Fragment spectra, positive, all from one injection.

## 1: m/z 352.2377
65.0387 12 C5H5+
71.0855 100 C5H11+
92.0495 27 C6H6N+
105.0699 9 C8H9+
107.0603 26 C6H7N2+
107.0854 7
120.0553 11 C6H6N3+
184.0756 7 C12H10NO+
212.0816 47 C12H10N3O+
216.2429 8
224.0823 17 C13H10N3O+
252.1130 14 C15H14N3O+
282.1600 19 C17H20N3O+
294.1601 8
-> C22H29N3O, [M+H]+: CCC(C)(C)c1cc(-n2nc3ccccc3n2)c(O)c(C(C)(C)CC)c1 or an isomer (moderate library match). RT 408 s.

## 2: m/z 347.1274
91.0542 31 C7H7+
105.0335 45 C7H5O+
133.0283 20 C8H5O2+
152.0619 14 C12H8+•
153.0697 15 C12H9+
155.0854 40 C12H11+
165.0698 82 C13H9+
168.0567 9
183.0802 20 C13H11O+
193.0643 37 C14H9O+
194.0724 12 C14H10O+•
211.0751 100 C14H11O2+
221.0595 19 C15H9O2+
239.0699 59 C15H11O3+
-> The ion is C22H19O4+. RT 329 s.

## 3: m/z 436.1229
175.8732 4
220.0908 7
238.1846 4
288.9913 4
313.0346 41
328.0578 100 C17H12O7+•
343.0811 26 C18H15O7+
355.0432 20
357.0643 4
376.6939 4
-> Bifendate, COC(=O)c1cc(OC)c2c(c1-c1c(C(=O)OC)cc(OC)c3c1OCO3)OCO2 or a close isomer (C20H18O10, [M+NH4]+). Class: Tannins. RT 335 s.
Ranked candidates for C20H18O10 [M+NH4]+: Bifendate, COC(=O)c1cc(OC)c2c(c1-c1c(C(=O)OC)cc(OC)c3c1OCO3)OCO2, p=48% | COC(=O)c1c(-c2cc(OC)c3c(c2C(=O)OC)OCO3)cc(OC)c2c1OCO2, p=7% | COC(=O)c1cc(-c2c(C(=O)OC)cc(OC)c3c2OCO3)c2c(c1OC)OCO2, p=6% | COC(=O)c1cc2c3c(OC)c1-c1c(C(=O)OC)cc(c(c1OC)OCO3)OCO2, p=3% | COC(=O)c1cc2c(c(OC)c1-c1c(C(=O)OC)cc3c(c1OC)OCO3)OCO2, p=3% | not listed, p=33%

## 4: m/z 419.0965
171.0439 14 C11H7O2+
199.0391 23 C12H7O3+
215.7708 14
227.0337 48 C13H7O4+
229.0486 19 C13H9O4+
243.0287 11 C13H7O5+
255.0284 62
257.0445 30 C14H9O5+
268.0003 11
273.0389 9 C14H9O6+
283.0232 100
285.0389 12 C15H9O6+
301.0336 72 C15H9O7+
313.0338 85 C16H9O7+
-> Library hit: Bifendate; C20H18O10; [M+H]+; COC(=O)c1cc(OC)c2c(c1-c1c(C(=O)OC)cc(OC)c3c1OCO3)OCO2. RT 335 s.

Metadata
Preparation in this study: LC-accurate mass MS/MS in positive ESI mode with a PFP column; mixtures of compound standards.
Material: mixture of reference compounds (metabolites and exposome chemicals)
Run type: standard
Method: positive ESI, PFP column
Dataset: 2022 CASMI Contest - Raw Data
